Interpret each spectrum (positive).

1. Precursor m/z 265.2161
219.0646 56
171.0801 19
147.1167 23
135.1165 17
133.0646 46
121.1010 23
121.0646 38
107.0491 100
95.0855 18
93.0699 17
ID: Ion formula C17H29O2+; adduct and structure open. Elutes at 190 s.
Assigned peaks: 93.0699 = C7H9+ loss of C10H20O2; 95.0855 = C7H11+ loss of C10H18O2; 107.0491 = C7H7O+ loss of C10H22O; 121.0646 = C8H9O+ loss of C9H20O; 133.0646 = C9H9O+ loss of C8H20O; 135.1165 = C10H15+ loss of C7H14O2; 147.1167 = C11H15+ loss of C6H14O2

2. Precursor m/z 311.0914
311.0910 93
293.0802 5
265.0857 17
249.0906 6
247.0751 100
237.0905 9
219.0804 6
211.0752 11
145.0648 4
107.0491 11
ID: Ion formula C18H15O5+; adduct and structure open. Elutes at 193 s.
Assigned peaks: 107.0491 = C7H7O+; 145.0648 = C10H9O+ loss of C8H6O4; 211.0752 = C14H11O2+ loss of C4H4O3; 219.0804 = C16H11O+ loss of C2H4O4; 237.0905 = C16H13O2+ loss of C2H2O3; 247.0751 = C17H11O2+ loss of CH2O2 + H2O; 249.0906 = C17H13O2+ loss of CH2O3; 265.0857 = C17H13O3+ loss of CH2O2; 293.0802 = C18H13O4+ loss of H2O; 311.0910 = precursor

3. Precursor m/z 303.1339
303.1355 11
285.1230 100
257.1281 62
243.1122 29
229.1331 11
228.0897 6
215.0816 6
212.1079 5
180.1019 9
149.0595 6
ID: Ion C16H19N2O4+, likely [M+H]+ of C16H18N2O4; structure open. Elutes at 194 s.
Assigned peaks: 149.0595 = C9H9O2+ loss of C7H10N2O2; 180.1019 = C10H14NO2+ loss of C6H5NO2; 215.0816 = C12H11N2O2+ loss of C4H8O2; 229.1331 = C14H17N2O+ loss of C2H2O3; 243.1122 = C14H15N2O2+ loss of C2H4O2; 257.1281 = C15H17N2O2+ loss of CH2O2; 285.1230 = C16H17N2O3+ loss of H2O; 303.1355 = precursor
Possible structures for C16H18N2O4 [M+H]+ (probability): C=CC1=C(C)C(=CC2=C(C)C(CCC(=O)O)C(=O)N2)NC1=O: 38%; C=CC1=C(C)C(=O)NC1=CC1=C(C)C(CCC(=O)O)C(=O)N1: 35%; something else: 27%

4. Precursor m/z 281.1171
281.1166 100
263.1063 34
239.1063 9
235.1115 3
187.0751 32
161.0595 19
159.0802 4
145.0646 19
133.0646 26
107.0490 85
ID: Ion formula C18H17O3+; adduct and structure open. Elutes at 196 s.
Assigned peaks: 107.0490 = C7H7O+ loss of C11H10O2; 133.0646 = C9H9O+ loss of C9H8O2; 145.0646 = C10H9O+ loss of C8H8O2; 159.0802 = C11H11O+ loss of C7H6O2; 161.0595 = C10H9O2+ loss of C8H8O; 187.0751 = C12H11O2+ loss of C6H6O; 235.1115 = C17H15O+ loss of CH2O2; 239.1063 = C16H15O2+ loss of C2H2O; 263.1063 = C18H15O2+ loss of H2O; 281.1166 = precursor

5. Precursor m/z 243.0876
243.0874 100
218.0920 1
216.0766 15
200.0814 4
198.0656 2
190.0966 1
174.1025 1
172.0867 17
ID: Putatively lumichrome (C12H10N4O2, [M+H]+): Cc1cc2nc3[nH]c(=O)[nH]c(=O)c3nc2cc1C. Elutes at 196 s.
Assigned peaks: 172.0867 = C10H10N3+ loss of C2HNO2; 198.0656 = C11H8N3O+ loss of CH3NO; 200.0814 = C11H10N3O+ loss of HNCO; 216.0766 = C11H10N3O2+ loss of HCN; 243.0874 = precursor

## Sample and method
Source given for the study: environmental samples
Mass spectrometer: Q Exactive
Study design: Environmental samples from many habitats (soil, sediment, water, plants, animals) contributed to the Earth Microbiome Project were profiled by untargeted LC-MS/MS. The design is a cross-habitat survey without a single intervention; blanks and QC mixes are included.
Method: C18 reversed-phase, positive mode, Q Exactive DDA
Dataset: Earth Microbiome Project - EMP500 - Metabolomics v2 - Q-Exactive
